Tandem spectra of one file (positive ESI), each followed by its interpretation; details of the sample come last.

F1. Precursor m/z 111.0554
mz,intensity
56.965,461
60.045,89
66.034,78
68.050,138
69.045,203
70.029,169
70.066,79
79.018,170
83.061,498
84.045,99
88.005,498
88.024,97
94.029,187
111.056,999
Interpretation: Composition C5H7N2O+; not identified further. RT 26 s.
Peak assignments: m/z 66.034 C4H4N+; m/z 68.050 C4H6N+; m/z 69.045 C3H5N2+; m/z 70.029 C3H4NO+; m/z 83.061 C4H7N2+; m/z 84.045 C4H6NO+; m/z 94.029 C5H4NO+; m/z 111.056 C5H7N2O+ (precursor)

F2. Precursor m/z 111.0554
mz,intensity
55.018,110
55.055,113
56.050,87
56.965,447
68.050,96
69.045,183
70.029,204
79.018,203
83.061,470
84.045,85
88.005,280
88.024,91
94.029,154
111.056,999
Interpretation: Composition C5H7N2O+; not identified further. RT 66 s.
Peak assignments: m/z 55.018 C3H3O+; m/z 55.055 C4H7+; m/z 56.050 C3H6N+; m/z 68.050 C4H6N+; m/z 69.045 C3H5N2+; m/z 70.029 C3H4NO+; m/z 83.061 C4H7N2+; m/z 84.045 C4H6NO+; m/z 94.029 C5H4NO+; m/z 111.056 C5H7N2O+ (precursor)

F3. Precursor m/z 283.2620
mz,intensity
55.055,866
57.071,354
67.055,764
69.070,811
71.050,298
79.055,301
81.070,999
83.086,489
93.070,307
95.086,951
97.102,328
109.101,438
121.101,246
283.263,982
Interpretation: [M+H]+ of C18H34O2. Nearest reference: FA 18:1; the fit is partial. RT 28 s.
Peak assignments: m/z 55.055 C4H7+; m/z 57.071 C4H9+; m/z 67.055 C5H7+; m/z 69.070 C5H9+; m/z 71.050 C4H7O+; m/z 79.055 C6H7+; m/z 81.070 C6H9+; m/z 83.086 C6H11+; m/z 93.070 C7H9+; m/z 95.086 C7H11+; m/z 97.102 C7H13+; m/z 109.101 C8H13+; m/z 121.101 C9H13+; m/z 283.263 C18H35O2+ (precursor)

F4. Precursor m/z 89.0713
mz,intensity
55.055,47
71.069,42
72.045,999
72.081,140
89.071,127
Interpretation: Ion C3H9N2O+, likely [M+H]+ of C3H8N2O; structure open. RT 50 s.
Ranked candidates for C3H8N2O [M+H]+: beta-alaninamide, NCCC(N)=O, p=20%; 1,1-Dimethylurea, CN(C)C(N)=O, p=8%; something else, p=72%
Peak assignments: m/z 72.045 C3H6NO+; m/z 89.071 C3H9N2O+ (precursor)

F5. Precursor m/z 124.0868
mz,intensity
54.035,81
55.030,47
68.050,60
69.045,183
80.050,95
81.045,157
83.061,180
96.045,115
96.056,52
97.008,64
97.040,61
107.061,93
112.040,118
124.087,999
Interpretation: Composition C6H10N3+; not identified further. RT 6 s.
Peak assignments: m/z 54.035 C3H4N+; m/z 55.030 C2H3N2+; m/z 68.050 C4H6N+; m/z 69.045 C3H5N2+; m/z 80.050 C5H6N+; m/z 81.045 C4H5N2+; m/z 83.061 C4H7N2+; m/z 96.056 C4H6N3+; m/z 107.061 C6H7N2+; m/z 124.087 C6H10N3+ (precursor)

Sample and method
Species: Arabidopsis thaliana
Acquired on: Q Exactive
This injection: material: leaves; time: 0 h after wounding; extract: methanol-water (1:1); method: C18 reverse phase, positive ESI, Q Exactive; treatment: wounding; setting: ambient light; genotype: wild type (Col)
Project: Athaliana WT mutant 0-6h positive mode
